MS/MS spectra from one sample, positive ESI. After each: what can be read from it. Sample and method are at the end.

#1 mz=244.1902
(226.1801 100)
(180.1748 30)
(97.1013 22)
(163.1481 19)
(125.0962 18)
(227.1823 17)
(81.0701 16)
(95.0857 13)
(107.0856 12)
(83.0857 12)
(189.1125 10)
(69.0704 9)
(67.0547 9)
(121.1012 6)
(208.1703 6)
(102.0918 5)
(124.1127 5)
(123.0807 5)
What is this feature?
Ion C13H26NO3+, likely [M+H]+ of C13H25NO3; structure open. (p = 0.95). tR 2.9 min.
Structure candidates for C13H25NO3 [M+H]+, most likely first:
  13-amino-13-oxotridecanoic acid, NC(=O)CCCCCCCCCCCC(=O)O (in silico) (0.21)
  not listed (0.79)
Assigned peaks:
  67.0547 = C5H7+
  69.0704 = C5H9+
  81.0701 = C6H9+
  83.0857 = C6H11+
  95.0857 = C7H11+
  97.1013 = C7H13+
  102.0918 = C5H12NO+
  107.0856 = C8H11+
  121.1012 = C9H13+
  123.0807 = C8H11O+
  124.1127 = C8H14N+
  125.0962 = C8H13O+
  163.1481 = C12H19+ (CH7NO3 lost)
  180.1748 = C12H22N+ (CH2O2 + H2O lost)
  208.1703 = C13H22NO+ (2 H2O lost)
  226.1801 = C13H24NO2+ (H2O lost)

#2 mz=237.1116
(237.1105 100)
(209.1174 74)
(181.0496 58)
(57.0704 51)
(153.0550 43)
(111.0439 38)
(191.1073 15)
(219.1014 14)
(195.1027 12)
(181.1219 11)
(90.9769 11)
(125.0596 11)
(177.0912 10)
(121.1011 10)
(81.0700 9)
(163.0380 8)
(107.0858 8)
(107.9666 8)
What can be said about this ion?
Composition C13H17O4+; not identified further. (p = 0.99). tR 4.2 min.
Assigned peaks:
  57.0704 = C4H9+
  81.0700 = C6H9+
  107.0858 = C8H11+
  111.0439 = C6H7O2+
  121.1011 = C9H13+
  125.0596 = C7H9O2+
  153.0550 = C8H9O3+ (C5H8O lost)
  163.0380 = C9H7O3+ (C4H10O lost)
  177.0912 = C11H13O2+ (C2H4O2 lost)
  181.0496 = C9H9O4+ (C4H8 lost)
  181.1219 = C11H17O2+ (C2O2 lost)
  191.1073 = C12H15O2+ (CH2O2 lost)
  195.1027 = C11H15O3+ (C2H2O lost)
  209.1174 = C12H17O3+ (CO lost)
  219.1014 = C13H15O3+ (H2O lost)
  237.1105 = C13H17O4+ (precursor)

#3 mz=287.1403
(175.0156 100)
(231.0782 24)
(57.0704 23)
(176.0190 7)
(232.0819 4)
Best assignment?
Ion C14H24O4P+, likely [M+H]+ of C14H23O4P; structure open. (p = 0.96). tR 3.0 min.
Structure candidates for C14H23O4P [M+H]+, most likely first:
  (2,4-ditert-butylphenyl) dihydrogen phosphate, CC(C)(C)c1ccc(OP(=O)(O)O)c(C(C)(C)C)c1 (0.33)
  (3,5-ditert-butylphenyl) dihydrogen phosphate, CC(C)(C)c1cc(OP(=O)(O)O)cc(C(C)(C)C)c1 (0.05)
  not listed (0.62)
Assigned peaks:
  57.0704 = C4H9+
  175.0156 = C6H8O4P+
  231.0782 = C10H16O4P+ (C4H8 lost)

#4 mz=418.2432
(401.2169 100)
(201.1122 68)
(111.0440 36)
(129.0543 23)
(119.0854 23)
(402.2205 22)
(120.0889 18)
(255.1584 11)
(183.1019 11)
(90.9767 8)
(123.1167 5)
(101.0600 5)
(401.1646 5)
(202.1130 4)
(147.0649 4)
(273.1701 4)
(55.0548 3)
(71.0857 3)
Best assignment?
Composition C20H36NO8+; not identified further. (p = 1.00). tR 3.7 min.
Assigned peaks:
  101.0600 = C5H9O2+
  111.0440 = C6H7O2+
  119.0854 = C9H11+
  123.1167 = C9H15+
  129.0543 = C6H9O3+
  147.0649 = C6H11O4+
  183.1019 = C10H15O3+
  201.1122 = C10H17O4+
  255.1584 = C14H23O4+
  401.2169 = C20H33O8+ (NH3 lost)

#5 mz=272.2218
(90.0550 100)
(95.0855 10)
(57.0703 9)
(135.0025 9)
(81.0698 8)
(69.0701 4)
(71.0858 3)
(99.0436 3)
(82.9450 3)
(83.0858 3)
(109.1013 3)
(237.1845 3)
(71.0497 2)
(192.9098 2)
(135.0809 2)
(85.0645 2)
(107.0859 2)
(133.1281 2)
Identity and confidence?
Best ion formula, uncertain: C15H30NO3+. (p = 0.80). tR 4.0 min.
Structure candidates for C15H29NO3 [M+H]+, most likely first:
  N-Dodecanoyl-N-methylglycine, CCCCCCCCCCCC(=O)N(C)CC(=O)O (0.15)
  2-(dodecanoylamino)propanoic acid, CCCCCCCCCCCC(=O)NC(C)C(=O)O (0.05)
  not listed (0.80)
Assigned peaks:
  57.0703 = C4H9+
  81.0698 = C6H9+
  90.0550 = C3H8NO2+
  95.0855 = C7H11+

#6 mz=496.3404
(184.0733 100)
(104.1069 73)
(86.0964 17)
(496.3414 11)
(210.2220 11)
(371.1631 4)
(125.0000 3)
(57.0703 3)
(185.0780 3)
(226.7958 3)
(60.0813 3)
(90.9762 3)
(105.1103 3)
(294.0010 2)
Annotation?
LPC 16:0, C24H50NO7P, [M+H]+; lysophosphatidylcholine by its class-specific fragments. tR 4.0 min.
Assigned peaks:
  86.0964 = C5H12N+
  104.1069 = C5H14NO+
  184.0733 = C5H15NO4P+
  210.2220 = C14H28N+
  496.3414 = C24H51NO7P+ (precursor)

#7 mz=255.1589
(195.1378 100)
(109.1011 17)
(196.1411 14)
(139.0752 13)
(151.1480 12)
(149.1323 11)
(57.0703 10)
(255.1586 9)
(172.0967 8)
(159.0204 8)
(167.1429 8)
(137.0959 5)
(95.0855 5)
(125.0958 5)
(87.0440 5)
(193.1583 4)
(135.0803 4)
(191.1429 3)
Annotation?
Composition C14H23O4+; not identified further. (p = 0.99). tR 3.2 min.
Assigned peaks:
  57.0703 = C4H9+
  87.0440 = C4H7O2+
  95.0855 = C7H11+
  109.1011 = C8H13+
  125.0958 = C8H13O+
  137.0959 = C9H13O+
  139.0752 = C8H11O2+
  149.1323 = C11H17+
  151.1480 = C11H19+
  167.1429 = C11H19O+ (C3H4O3 lost)
  195.1378 = C12H19O2+ (C2H4O2 lost)
  255.1586 = C14H23O4+ (precursor)

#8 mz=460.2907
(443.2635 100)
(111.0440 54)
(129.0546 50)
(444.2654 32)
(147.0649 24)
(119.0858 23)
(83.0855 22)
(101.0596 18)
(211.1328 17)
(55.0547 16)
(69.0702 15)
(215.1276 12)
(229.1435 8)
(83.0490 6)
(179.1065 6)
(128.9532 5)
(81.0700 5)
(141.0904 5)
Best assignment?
Ion C23H42NO8+, likely [M+NH4]+ of C23H38O8; structure open. (p = 0.95). tR 4.2 min.
Structure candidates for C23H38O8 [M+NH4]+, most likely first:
  CC1(C)COC(=O)CCCCC(=O)OCCCCCCOC(=O)CCCCC(=O)OC1 (0.17)
  CC1(C)CCOC(=O)CCCCC(=O)OCC(C)(C)COC(=O)CCCCC(=O)OC1 (in silico) (0.10)
  not listed (0.73)
Assigned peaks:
  55.0547 = C4H7+
  69.0702 = C5H9+
  81.0700 = C6H9+
  83.0490 = C5H7O+
  83.0855 = C6H11+
  101.0596 = C5H9O2+
  111.0440 = C6H7O2+
  119.0858 = C9H11+
  129.0546 = C6H9O3+
  141.0904 = C8H13O2+
  147.0649 = C6H11O4+
  179.1065 = C11H15O2+
  211.1328 = C12H19O3+
  215.1276 = C11H19O4+
  229.1435 = C12H21O4+
  443.2635 = C23H39O8+ (NH3 lost)

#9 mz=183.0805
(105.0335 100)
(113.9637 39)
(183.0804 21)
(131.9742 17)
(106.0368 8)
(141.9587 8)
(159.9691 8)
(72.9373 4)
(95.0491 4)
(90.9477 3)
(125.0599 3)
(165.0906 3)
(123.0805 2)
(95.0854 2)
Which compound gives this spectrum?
C13H10O, seen as [M+H]+; assigned to Benzophenone, O=C(c1ccccc1)c1ccccc1. (p = 0.95). tR 3.9 min.
Structure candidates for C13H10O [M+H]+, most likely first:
  Benzophenone, O=C(c1ccccc1)c1ccccc1 (0.95)
  not listed (0.05)
Assigned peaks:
  105.0335 = C7H5O+ benzoyl
  183.0804 = C13H11O+ (precursor)

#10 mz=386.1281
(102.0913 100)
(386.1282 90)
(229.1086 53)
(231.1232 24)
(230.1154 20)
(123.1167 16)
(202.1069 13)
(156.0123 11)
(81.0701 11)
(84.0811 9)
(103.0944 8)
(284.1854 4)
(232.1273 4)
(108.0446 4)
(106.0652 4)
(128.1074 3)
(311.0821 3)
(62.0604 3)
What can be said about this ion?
Ion C18H20N5O3S+, likely [M+H]+ of C18H19N5O3S; structure open. (p = 0.94). tR 3.4 min.
Structure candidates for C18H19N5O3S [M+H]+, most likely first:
  Nc1ccc(S(=O)(=O)Nc2nc3ccccc3nc2N2CCOCC2)cc1 (0.41)
  not listed (0.59)
Assigned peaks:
  81.0701 = C6H9+
  84.0811 = C5H10N+
  102.0913 = C5H12NO+
  108.0446 = C6H6NO+
  123.1167 = C9H15+
  156.0123 = C6H6NO2S+
  202.1069 = C10H12N5+
  229.1086 = C12H13N4O+
  231.1232 = C12H15N4O+
  386.1282 = C18H20N5O3S+ (precursor)

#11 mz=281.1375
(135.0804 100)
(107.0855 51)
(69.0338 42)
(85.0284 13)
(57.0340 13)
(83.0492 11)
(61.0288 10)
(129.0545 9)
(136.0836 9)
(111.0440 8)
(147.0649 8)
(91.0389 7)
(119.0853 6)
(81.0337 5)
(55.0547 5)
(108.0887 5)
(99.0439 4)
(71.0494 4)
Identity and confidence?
Composition C15H21O5+; not identified further. (p = 1.00). tR 3.6 min.
Structure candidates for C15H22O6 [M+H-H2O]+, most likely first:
  Cc1ccc(C2OC(CO)C(O)C(C(O)CO)O2)cc1C (0.27)
  Cc1ccc(C2OCC(O)C(C(O)C(O)CO)O2)cc1C (0.09)
  Cc1ccc(C2OCC(O)C(C(O)C(O)CO)O2)c(C)c1 (0.07)
  not listed (0.57)
Assigned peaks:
  55.0547 = C4H7+
  57.0340 = C3H5O+
  61.0288 = C2H5O2+
  69.0338 = C4H5O+
  81.0337 = C5H5O+
  83.0492 = C5H7O+
  85.0284 = C4H5O2+
  91.0389 = C3H7O3+
  99.0439 = C5H7O2+
  107.0855 = C8H11+
  111.0440 = C6H7O2+
  119.0853 = C9H11+
  129.0545 = C6H9O3+
  135.0804 = C9H11O+
  147.0649 = C6H11O4+

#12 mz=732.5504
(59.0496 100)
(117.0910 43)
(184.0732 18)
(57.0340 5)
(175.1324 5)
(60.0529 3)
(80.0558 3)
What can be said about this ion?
C36H74O13, seen as [M+NH4]+; assigned to PPG (12), CC(O)COC(C)COC(C)COC(C)COC(C)COC(C)COC(C)COC(C)COC(C)COC(C)COC(C)COC(C)CO. (p = 0.93). tR 3.9 min.
Structure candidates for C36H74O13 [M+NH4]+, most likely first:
  PPG (12), CC(O)COC(C)COC(C)COC(C)COC(C)COC(C)COC(C)COC(C)COC(C)COC(C)COC(C)COC(C)CO (0.93)
  not listed (0.07)
Assigned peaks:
  57.0340 = C3H5O+
  59.0496 = C3H7O+
  117.0910 = C6H13O2+
  175.1324 = C9H19O3+

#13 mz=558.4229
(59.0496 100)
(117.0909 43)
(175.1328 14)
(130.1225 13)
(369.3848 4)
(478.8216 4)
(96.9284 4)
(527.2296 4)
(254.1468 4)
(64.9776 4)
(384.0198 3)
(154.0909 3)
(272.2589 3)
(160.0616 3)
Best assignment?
C27H56O10, seen as [M+NH4]+; assigned to PPG (9), CC(O)COC(C)COC(C)COC(C)COC(C)COC(C)COC(C)COC(C)COC(C)CO. Class: Organooxygen compounds. (p = 0.94). tR 3.3 min.
Structure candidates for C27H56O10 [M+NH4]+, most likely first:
  PPG (9), CC(O)COC(C)COC(C)COC(C)COC(C)COC(C)COC(C)COC(C)COC(C)CO (0.94)
  not listed (0.06)
Assigned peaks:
  59.0496 = C3H7O+
  117.0909 = C6H13O2+
  175.1328 = C9H19O3+

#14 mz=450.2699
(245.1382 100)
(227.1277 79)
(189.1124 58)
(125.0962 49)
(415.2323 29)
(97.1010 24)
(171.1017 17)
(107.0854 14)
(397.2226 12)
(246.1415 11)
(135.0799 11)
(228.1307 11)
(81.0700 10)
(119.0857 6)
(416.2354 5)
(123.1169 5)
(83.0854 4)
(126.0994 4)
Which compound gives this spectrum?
Best ion formula, uncertain: C21H40NO9+. tR 3.0 min.
Assigned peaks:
  81.0700 = C6H9+
  83.0854 = C6H11+
  97.1010 = C7H13+
  107.0854 = C8H11+
  119.0857 = C9H11+
  123.1169 = C9H15+
  125.0962 = C8H13O+
  135.0799 = C9H11O+
  171.1017 = C9H15O3+
  189.1124 = C9H17O4+
  227.1277 = C12H19O4+
  245.1382 = C12H21O5+
  397.2226 = C21H33O7+ (2 H2O + NH3 lost)
  415.2323 = C21H35O8+ (H2O + NH3 lost)

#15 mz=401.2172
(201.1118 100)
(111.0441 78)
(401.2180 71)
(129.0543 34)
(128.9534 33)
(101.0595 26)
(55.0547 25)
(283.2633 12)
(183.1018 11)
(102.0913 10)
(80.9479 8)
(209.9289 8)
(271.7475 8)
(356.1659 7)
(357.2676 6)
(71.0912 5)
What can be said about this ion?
Composition C20H33O8+; not identified further. Class: Carboxylic acids and derivatives. (p = 1.00). tR 3.7 min.
Assigned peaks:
  55.0547 = C4H7+
  101.0595 = C5H9O2+
  111.0441 = C6H7O2+
  129.0543 = C6H9O3+
  183.1018 = C10H15O3+
  201.1118 = C10H17O4+
  401.2180 = C20H33O8+ (precursor)

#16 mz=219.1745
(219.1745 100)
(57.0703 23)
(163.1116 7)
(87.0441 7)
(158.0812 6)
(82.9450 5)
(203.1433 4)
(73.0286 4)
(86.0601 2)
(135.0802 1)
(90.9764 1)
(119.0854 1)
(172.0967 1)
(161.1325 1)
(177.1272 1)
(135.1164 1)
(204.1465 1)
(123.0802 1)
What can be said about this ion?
Ion C15H23O+, likely [M+H]+ of C15H22O; structure open. (p = 0.90). tR 4.2 min.
Structure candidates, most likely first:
  3,5-Di-tert-butylbenzaldehyde, CC(C)(C)c1cc(C=O)cc(C(C)(C)C)c1 as [M+H]+ (0.35)
  3,5-Di-tert-butyl-4-hydroxybenzyl alcohol, CC(C)(C)c1cc(CO)cc(C(C)(C)C)c1O as [M+H-H2O]+ (0.08)
  not listed (0.57)
Assigned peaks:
  57.0703 = C4H9+
  119.0854 = C9H11+
  135.0802 = C9H11O+ (C6H12 lost)
  135.1164 = C10H15+ (C5H8O lost)
  161.1325 = C12H17+ (C3H6O lost)
  163.1116 = C11H15O+ (C4H8 lost)
  177.1272 = C12H17O+ (C3H6 lost)
  203.1433 = C14H19O+ (CH4 lost)
  219.1745 = C15H23O+ (precursor)

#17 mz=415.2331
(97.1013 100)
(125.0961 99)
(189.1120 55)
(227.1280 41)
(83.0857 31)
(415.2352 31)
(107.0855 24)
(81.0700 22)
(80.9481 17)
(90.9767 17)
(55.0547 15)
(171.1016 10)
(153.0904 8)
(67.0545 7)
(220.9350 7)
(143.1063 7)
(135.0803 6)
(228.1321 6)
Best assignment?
Composition C21H35O8+; not identified further. (p = 0.94). tR 3.0 min.
Assigned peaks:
  55.0547 = C4H7+
  67.0545 = C5H7+
  81.0700 = C6H9+
  83.0857 = C6H11+
  97.1013 = C7H13+
  107.0855 = C8H11+
  125.0961 = C8H13O+
  135.0803 = C9H11O+
  143.1063 = C8H15O2+
  153.0904 = C9H13O2+
  171.1016 = C9H15O3+
  189.1120 = C9H17O4+
  227.1280 = C12H19O4+
  415.2352 = C21H35O8+ (precursor)

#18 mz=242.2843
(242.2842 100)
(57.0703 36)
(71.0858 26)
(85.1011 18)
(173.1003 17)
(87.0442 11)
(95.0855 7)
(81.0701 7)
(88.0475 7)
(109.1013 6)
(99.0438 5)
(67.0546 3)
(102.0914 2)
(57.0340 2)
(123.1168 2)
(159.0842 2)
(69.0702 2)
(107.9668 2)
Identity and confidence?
Composition C16H36N+; not identified further. Class: Organonitrogen compounds. (p = 0.98). tR 4.2 min.
Assigned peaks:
  57.0703 = C4H9+
  69.0702 = C5H9+
  71.0858 = C5H11+
  85.1011 = C6H13+
  242.2842 = C16H36N+ (precursor)

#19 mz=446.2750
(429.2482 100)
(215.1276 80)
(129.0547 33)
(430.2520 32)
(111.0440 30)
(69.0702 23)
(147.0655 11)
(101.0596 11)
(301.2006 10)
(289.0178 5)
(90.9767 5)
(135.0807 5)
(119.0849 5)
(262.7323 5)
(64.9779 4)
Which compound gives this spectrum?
Composition C22H40NO8+; not identified further. (p = 1.00). tR 4.1 min.
Assigned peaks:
  69.0702 = C5H9+
  101.0596 = C5H9O2+
  111.0440 = C6H7O2+
  119.0849 = C9H11+
  129.0547 = C6H9O3+
  135.0807 = C9H11O+
  147.0655 = C6H11O4+
  215.1276 = C11H19O4+
  301.2006 = C16H29O5+
  429.2482 = C22H37O8+ (NH3 lost)

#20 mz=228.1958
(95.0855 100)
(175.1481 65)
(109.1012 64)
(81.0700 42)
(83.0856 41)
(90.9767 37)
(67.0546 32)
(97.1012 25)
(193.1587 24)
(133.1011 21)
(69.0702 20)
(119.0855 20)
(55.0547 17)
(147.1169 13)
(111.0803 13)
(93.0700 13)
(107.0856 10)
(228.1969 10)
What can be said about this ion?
Composition C13H26NO2+; not identified further. Class: Fatty Acyls. (p = 1.00). tR 3.1 min.
Assigned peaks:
  55.0547 = C4H7+
  67.0546 = C5H7+
  69.0702 = C5H9+
  81.0700 = C6H9+
  83.0856 = C6H11+
  93.0700 = C7H9+
  95.0855 = C7H11+
  97.1012 = C7H13+
  107.0856 = C8H11+
  109.1012 = C8H13+
  111.0803 = C7H11O+
  119.0855 = C9H11+
  133.1011 = C10H13+ (C3H13NO2 lost)
  147.1169 = C11H15+ (C2H11NO2 lost)
  175.1481 = C13H19+ (2 H2O + NH3 lost)
  193.1587 = C13H21O+ (H2O + NH3 lost)
  228.1969 = C13H26NO2+ (precursor)

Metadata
Acquired on: Q Exactive
Study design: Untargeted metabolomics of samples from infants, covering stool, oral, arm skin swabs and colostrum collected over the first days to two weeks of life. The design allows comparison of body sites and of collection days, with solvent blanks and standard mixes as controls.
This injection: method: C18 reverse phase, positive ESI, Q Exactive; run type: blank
Tags: SEED, untargeted metabolomics, fecal
Repository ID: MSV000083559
